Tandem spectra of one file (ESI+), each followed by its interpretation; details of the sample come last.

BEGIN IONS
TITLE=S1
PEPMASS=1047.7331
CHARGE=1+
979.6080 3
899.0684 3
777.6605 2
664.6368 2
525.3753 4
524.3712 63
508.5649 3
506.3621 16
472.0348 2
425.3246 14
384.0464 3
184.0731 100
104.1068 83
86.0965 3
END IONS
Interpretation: Ion formula C52H109N2O14P2+; adduct and structure open. tR 7.8 min. Collision energy 27.5.
Assigned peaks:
104.1068: C5H14NO+
425.3246: C25H45O5+
506.3621: C33H48NO3+

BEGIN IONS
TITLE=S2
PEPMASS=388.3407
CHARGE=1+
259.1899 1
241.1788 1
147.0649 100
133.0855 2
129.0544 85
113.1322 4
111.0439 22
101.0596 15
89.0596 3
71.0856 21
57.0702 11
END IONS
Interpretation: Ion formula C22H46NO4+; adduct and structure open. tR 7.8 min. Collision energy 27.5.
Assigned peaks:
57.0702: C4H9+
71.0856: C5H11+
101.0596: C5H9O2+
111.0439: C6H7O2+
129.0544: C6H9O3+
147.0649: C6H11O4+

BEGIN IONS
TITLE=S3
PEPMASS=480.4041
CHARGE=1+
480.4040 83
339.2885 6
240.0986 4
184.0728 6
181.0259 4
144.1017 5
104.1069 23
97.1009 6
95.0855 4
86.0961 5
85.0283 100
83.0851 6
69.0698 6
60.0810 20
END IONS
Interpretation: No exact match. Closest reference: CAR 18:2 ([M+H]+ 424.3421), shifted by +56.0626 (+C4H8). (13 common, 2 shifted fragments) That gives C29H53NO4 ([M+H]+). Suggests C4H8 more (longer chain). The link is tentative. tR 7.8 min. Collision energy 27.5.
Assigned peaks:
60.0810: C3H10N+
69.0698: C5H9+
83.0851: C6H11+
85.0283: C4H5O2+
95.0855: C7H11+
97.1009: C7H13+
144.1017: C7H14NO2+
480.4040: precursor

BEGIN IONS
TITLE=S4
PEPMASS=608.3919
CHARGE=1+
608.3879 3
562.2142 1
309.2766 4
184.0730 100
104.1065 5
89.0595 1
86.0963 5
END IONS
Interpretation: Ion formula C30H59NO9P+; adduct and structure open. tR 7.8 min. Collision energy 27.5.
Assigned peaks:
86.0963: C5H12N+
104.1065: C5H14NO+
608.3879: precursor

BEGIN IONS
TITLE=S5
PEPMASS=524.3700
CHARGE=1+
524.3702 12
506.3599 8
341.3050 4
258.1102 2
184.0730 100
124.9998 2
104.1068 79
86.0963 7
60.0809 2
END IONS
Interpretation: lysophosphatidylcholine; LPC 18:0; C26H54NO7P; [M+H]+. tR 7.8 min. Collision energy 27.5.
Assigned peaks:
86.0963: C5H12N+
104.1068: C5H14NO+
506.3599: C26H53NO6P+
524.3702: precursor

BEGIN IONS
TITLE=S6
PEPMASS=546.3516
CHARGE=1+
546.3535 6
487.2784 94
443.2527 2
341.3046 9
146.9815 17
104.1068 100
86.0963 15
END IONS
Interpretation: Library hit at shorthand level: LPC 18:0 | C26H54NO7P | [M+Na]+. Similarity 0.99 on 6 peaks. tR 7.9 min. Collision energy 27.5.
Assigned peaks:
86.0963: C5H12N+
104.1068: C5H14NO+
146.9815: C2H5NaO4P+
341.3046: C21H41O3+
443.2527: C21H41NaO6P+
487.2784: C23H45NaO7P+
546.3535: precursor

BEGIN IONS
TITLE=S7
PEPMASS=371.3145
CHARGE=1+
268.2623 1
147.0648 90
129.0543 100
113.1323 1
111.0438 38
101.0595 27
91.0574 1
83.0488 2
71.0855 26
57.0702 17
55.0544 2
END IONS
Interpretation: [M+H]+, C22H42O4, CCCCC(CC)COC(=O)CCCCC(=O)OCC(CC)CCCC, Di(2-ethylhexyl) adipate [level 2]. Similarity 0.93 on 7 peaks. tR 7.9 min. Collision energy 27.5.
Assigned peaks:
55.0544: C4H7+
57.0702: C4H9+ (piece *CCCC)
71.0855: C5H11+
101.0595: C5H9O2+
111.0438: C6H7O2+
129.0543: C6H9O3+
147.0648: C6H11O4+

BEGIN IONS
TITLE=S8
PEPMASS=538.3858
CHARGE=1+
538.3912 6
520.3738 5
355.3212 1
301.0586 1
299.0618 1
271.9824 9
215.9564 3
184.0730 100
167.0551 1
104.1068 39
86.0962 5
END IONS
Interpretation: [M+H]+ of LPC 19:0, C27H56NO7P (rule-based lipid annotation). Branching and the place of the chain on the backbone are not determined. tR 7.9 min. Collision energy 27.5.
Assigned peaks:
86.0962: C5H12N+
104.1068: C5H14NO+
520.3738: C27H55NO6P+
538.3912: precursor

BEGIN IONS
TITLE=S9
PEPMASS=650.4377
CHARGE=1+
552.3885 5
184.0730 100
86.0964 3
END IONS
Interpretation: Ion formula C33H65NO9P+; adduct and structure open. tR 7.9 min. Collision energy 27.5.

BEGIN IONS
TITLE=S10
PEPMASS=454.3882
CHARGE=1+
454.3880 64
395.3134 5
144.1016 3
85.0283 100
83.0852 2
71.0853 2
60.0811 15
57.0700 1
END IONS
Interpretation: Lipid: CAR 20:1 (C27H51NO4, [M+H]+). Double-bond position and branching are not determined. tR 7.9 min. Collision energy 27.5.
Assigned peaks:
60.0811: C3H10N+
85.0283: C4H5O2+
454.3880: precursor

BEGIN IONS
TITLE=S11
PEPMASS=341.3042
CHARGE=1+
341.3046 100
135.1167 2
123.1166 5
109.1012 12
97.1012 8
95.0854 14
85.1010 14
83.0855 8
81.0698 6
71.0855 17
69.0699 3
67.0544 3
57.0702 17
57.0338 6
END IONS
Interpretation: Ion formula C21H41O3+; adduct and structure open. Class: Glycerolipids. tR 7.9 min. Collision energy 27.5.
Assigned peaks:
57.0338: C3H5O+
57.0702: C4H9+
67.0544: C5H7+
69.0699: C5H9+
71.0855: C5H11+
81.0698: C6H9+
83.0855: C6H11+
85.1010: C6H13+
95.0854: C7H11+
97.1012: C7H13+
109.1012: C8H13+
123.1166: C9H15+
135.1167: C10H15+
341.3046: precursor

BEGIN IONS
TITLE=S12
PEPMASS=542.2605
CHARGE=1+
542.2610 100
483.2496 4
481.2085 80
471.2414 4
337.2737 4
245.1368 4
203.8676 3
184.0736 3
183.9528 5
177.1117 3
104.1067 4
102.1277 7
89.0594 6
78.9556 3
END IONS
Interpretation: Ion formula C23H47KNNaO7P+; adduct and structure open. Another ion of the same compound would help confirm this. tR 7.9 min. Collision energy 27.5.
Assigned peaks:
89.0594: C4H9O2+
102.1277: C6H16N+
104.1067: C5H14NO+
177.1117: C8H17O4+
481.2085: C21H40KNaO6P+
542.2610: precursor

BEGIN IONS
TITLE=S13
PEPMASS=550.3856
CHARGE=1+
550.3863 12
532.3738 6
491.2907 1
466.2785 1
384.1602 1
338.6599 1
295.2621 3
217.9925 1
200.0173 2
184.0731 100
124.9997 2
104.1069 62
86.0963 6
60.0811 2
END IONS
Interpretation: [M+H]+ of LPC 20:1, C28H56NO7P (rule-based lipid annotation). Double-bond position and branching are not determined. tR 7.9 min. Collision energy 27.5.
Assigned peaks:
86.0963: C5H12N+
104.1069: C5H14NO+
532.3738: C28H55NO6P+
550.3863: precursor

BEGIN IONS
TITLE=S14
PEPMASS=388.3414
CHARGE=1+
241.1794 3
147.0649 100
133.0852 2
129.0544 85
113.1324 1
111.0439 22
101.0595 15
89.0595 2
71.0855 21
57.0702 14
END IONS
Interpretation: Ion formula C22H46NO4+; adduct and structure open. tR 8.0 min. Collision energy 27.5.
Assigned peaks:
57.0702: C4H9+
71.0855: C5H11+
101.0595: C5H9O2+
111.0439: C6H7O2+
129.0544: C6H9O3+
147.0649: C6H11O4+

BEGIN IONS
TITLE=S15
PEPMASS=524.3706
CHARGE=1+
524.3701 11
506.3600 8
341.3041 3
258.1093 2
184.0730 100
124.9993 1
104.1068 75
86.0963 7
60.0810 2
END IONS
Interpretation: LPC 18:0, C26H54NO7P, [M+H]+; lysophosphatidylcholine by its class-specific fragments. tR 8.0 min. Collision energy 27.5.
Assigned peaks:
86.0963: C5H12N+
104.1068: C5H14NO+
506.3600: C26H53NO6P+
524.3701: precursor

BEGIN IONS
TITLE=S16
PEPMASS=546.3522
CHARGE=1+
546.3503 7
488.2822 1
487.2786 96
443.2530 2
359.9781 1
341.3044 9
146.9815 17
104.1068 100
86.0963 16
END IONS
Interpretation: C26H54NO7P, seen as [M+Na]+: LPC 18:0. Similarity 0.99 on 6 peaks. tR 8.0 min. Collision energy 27.5.
Assigned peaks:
86.0963: C5H12N+
104.1068: C5H14NO+
146.9815: C2H5NaO4P+
341.3044: C21H41O3+
443.2530: C21H41NaO6P+
487.2786: C23H45NaO7P+
546.3503: precursor

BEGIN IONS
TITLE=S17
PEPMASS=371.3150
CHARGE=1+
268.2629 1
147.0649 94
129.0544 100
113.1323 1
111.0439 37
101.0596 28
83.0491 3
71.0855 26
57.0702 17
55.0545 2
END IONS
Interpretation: [M+H]+ of Di(2-ethylhexyl) adipate (C22H42O4); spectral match. CCCCC(CC)COC(=O)CCCCC(=O)OCC(CC)CCCC. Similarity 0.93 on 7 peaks. tR 8.0 min. Collision energy 27.5.
Assigned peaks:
55.0545: C4H7+
57.0702: C4H9+ (piece *CCCC)
71.0855: C5H11+
101.0596: C5H9O2+
111.0439: C6H7O2+
129.0544: C6H9O3+
147.0649: C6H11O4+

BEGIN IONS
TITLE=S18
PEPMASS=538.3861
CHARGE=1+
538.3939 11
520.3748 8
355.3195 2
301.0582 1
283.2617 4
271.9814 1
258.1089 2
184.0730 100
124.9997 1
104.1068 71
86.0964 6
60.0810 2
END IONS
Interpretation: Level 3: LPC 19:0 | C27H56NO7P | [M+H]+. tR 8.0 min. Collision energy 27.5.
Assigned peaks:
86.0964: C5H12N+
104.1068: C5H14NO+
520.3748: C27H55NO6P+

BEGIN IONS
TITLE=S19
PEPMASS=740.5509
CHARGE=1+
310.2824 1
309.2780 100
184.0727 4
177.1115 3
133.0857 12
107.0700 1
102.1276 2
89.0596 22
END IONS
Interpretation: Likely formula C38H74O12 ([M+NH4]+, ion C38H78NO12+). Class: Fatty Acyls. tR 8.1 min. Collision energy 27.5.
Chance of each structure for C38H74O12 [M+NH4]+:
0.22 CCCCCCCCC=CCCCCCCCC(=O)OCCOCCOCCOCCOCCOCCOCCOCCOCCOCCO (in silico)
0.78 other
Assigned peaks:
89.0596: C4H9O2+
133.0857: C6H13O3+
309.2780: C20H37O2+

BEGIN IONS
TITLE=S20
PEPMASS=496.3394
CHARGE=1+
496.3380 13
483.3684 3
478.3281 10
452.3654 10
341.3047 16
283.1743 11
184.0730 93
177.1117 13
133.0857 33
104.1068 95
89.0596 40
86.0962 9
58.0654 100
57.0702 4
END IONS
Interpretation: [M+H]+ of LPC 16:0, C24H50NO7P (rule-based lipid annotation). Branching and the place of the chain on the backbone are not determined. tR 8.1 min. Collision energy 27.5.
Assigned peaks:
58.0654: C3H8N+
86.0962: C5H12N+
104.1068: C5H14NO+
341.3047: C21H41O3+
478.3281: C24H49NO6P+
496.3380: precursor

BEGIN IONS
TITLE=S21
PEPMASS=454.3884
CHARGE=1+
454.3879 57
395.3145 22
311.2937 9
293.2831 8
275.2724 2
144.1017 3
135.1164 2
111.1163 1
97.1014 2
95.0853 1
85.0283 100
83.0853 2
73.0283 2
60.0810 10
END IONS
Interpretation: Level 3: CAR 20:1 | C27H51NO4 | [M+H]+. tR 8.1 min. Collision energy 27.5.
Assigned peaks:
60.0810: C3H10N+
85.0283: C4H5O2+
293.2831: C20H37O+
311.2937: C20H39O2+
395.3145: C24H43O4+
454.3879: precursor

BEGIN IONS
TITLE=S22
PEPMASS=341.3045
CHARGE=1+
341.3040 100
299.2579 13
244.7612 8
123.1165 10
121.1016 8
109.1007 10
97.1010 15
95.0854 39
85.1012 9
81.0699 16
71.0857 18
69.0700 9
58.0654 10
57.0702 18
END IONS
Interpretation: Ion formula C21H41O3+; adduct and structure open. tR 8.1 min. Collision energy 27.5.
Assigned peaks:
57.0702: C4H9+
69.0700: C5H9+
71.0857: C5H11+
81.0699: C6H9+
85.1012: C6H13+
95.0854: C7H11+
97.1010: C7H13+
109.1007: C8H13+
121.1016: C9H13+
123.1165: C9H15+
299.2579: C18H35O3+
341.3040: precursor

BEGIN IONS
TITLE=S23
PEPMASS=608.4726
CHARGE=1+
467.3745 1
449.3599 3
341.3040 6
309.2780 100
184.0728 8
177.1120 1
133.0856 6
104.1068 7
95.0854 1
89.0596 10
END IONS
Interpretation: Likely formula C32H62O9 ([M+NH4]+, ion C32H66NO9+). tR 8.1 min. Collision energy 27.5.
Chance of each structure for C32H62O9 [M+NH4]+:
0.21 CCCCCCCCC=CCCCCCCCC(=O)OCCOCCOCCOCCOCCOCCOCCO (in silico)
0.79 other
Assigned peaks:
309.2780: C20H37O2+
341.3040: C21H41O3+

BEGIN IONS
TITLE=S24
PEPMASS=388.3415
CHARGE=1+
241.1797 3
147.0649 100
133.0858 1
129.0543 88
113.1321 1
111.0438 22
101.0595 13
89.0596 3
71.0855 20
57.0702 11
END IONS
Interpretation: Ion formula C22H46NO4+; adduct and structure open. tR 8.2 min. Collision energy 27.5.
Assigned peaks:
57.0702: C4H9+
71.0855: C5H11+
101.0595: C5H9O2+
111.0438: C6H7O2+
129.0543: C6H9O3+
147.0649: C6H11O4+

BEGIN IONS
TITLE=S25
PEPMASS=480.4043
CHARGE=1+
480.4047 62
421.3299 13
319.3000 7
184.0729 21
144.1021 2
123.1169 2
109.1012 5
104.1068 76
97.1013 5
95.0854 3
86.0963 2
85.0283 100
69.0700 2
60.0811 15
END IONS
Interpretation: Level 3: CAR 22:2 | C29H53NO4 | [M+H]+. The chain is known only by its carbons and double bonds. tR 8.2 min. Collision energy 27.5.
Assigned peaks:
60.0811: C3H10N+
85.0283: C4H5O2+
97.1013: C7H13+
104.1068: C5H14NO+
109.1012: C8H13+
319.3000: C22H39O+
421.3299: C26H45O4+
480.4047: precursor

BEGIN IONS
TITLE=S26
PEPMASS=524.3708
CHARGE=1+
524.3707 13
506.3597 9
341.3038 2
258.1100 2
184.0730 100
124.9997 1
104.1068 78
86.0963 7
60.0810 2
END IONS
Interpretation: [M+H]+ of LPC 18:0, C26H54NO7P (rule-based lipid annotation). tR 8.2 min. Collision energy 27.5.
Assigned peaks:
86.0963: C5H12N+
104.1068: C5H14NO+
506.3597: C26H53NO6P+
524.3707: precursor

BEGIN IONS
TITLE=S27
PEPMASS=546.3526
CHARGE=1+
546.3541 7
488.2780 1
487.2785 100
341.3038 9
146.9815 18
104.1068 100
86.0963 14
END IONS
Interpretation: Lipid LPC 18:0 (C26H54NO7P, [M+Na]+), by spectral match. Branching and the place of the chain on the backbone are not determined. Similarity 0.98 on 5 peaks. tR 8.2 min. Collision energy 27.5.
Assigned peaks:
86.0963: C5H12N+
104.1068: C5H14NO+
146.9815: C2H5NaO4P+
341.3038: C21H41O3+
487.2785: C23H45NaO7P+
546.3541: precursor

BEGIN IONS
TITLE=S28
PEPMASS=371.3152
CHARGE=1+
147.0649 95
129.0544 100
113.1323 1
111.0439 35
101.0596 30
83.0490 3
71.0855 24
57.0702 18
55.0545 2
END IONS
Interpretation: Di(2-ethylhexyl) adipate, C22H42O4, [M+H]+, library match (level 2). SMILES CCCCC(CC)COC(=O)CCCCC(=O)OCC(CC)CCCC. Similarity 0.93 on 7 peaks. tR 8.2 min. Collision energy 27.5.
Assigned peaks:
55.0545: C4H7+
57.0702: C4H9+ (piece *CCCC)
71.0855: C5H11+
101.0596: C5H9O2+
111.0439: C6H7O2+
129.0544: C6H9O3+
147.0649: C6H11O4+

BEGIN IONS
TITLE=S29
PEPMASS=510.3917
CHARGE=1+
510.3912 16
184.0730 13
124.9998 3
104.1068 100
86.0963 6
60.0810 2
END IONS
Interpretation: C26H56NO6P, seen as [M+H]+: LPC O-18:0. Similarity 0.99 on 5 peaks. tR 8.2 min. Collision energy 27.5.
Assigned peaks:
60.0810: C3H10N+
86.0963: C5H12N+
104.1068: C5H14NO+
124.9998: C2H6O4P+
510.3912: precursor

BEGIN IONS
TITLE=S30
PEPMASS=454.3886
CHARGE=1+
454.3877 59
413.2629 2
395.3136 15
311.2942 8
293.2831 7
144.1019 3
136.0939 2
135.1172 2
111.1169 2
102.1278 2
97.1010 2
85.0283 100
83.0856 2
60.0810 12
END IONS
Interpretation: Level 3: CAR 20:1 | C27H51NO4 | [M+H]+. tR 8.3 min. Collision energy 27.5.
Assigned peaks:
60.0810: C3H10N+
85.0283: C4H5O2+
293.2831: C20H37O+
311.2942: C20H39O2+
395.3136: C24H43O4+
454.3877: precursor

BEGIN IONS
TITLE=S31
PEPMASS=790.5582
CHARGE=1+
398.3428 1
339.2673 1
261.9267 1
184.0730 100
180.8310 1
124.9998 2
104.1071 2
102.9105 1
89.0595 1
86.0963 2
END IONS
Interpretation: Likely formula C42H80NO10P ([M+H]+, ion C42H81NO10P+). tR 8.3 min. Collision energy 27.5.

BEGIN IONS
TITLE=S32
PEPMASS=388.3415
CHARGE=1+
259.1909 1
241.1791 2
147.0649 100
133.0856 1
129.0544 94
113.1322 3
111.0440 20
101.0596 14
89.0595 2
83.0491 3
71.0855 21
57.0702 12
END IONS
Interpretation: Ion formula C22H46NO4+; adduct and structure open. tR 8.3 min. Collision energy 27.5.
Assigned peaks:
57.0702: C4H9+
71.0855: C5H11+
101.0596: C5H9O2+
111.0440: C6H7O2+
129.0544: C6H9O3+
147.0649: C6H11O4+

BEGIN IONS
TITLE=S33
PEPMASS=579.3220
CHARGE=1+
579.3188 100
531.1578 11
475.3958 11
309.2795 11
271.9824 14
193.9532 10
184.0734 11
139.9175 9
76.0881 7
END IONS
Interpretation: No annotation. tR 8.3 min. Collision energy 27.5.

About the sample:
Acquired on: Thermo Q Exactive Orbitrap
Run type: pooled QC
Method: positive mode
Sample metadata: chromatography: Reversed phase; Imtakt Cadenza CD-C18 (150 x 2.1mm, 3um); sample source: Heart; treatment: High Fat Diet; material: Heart
Title: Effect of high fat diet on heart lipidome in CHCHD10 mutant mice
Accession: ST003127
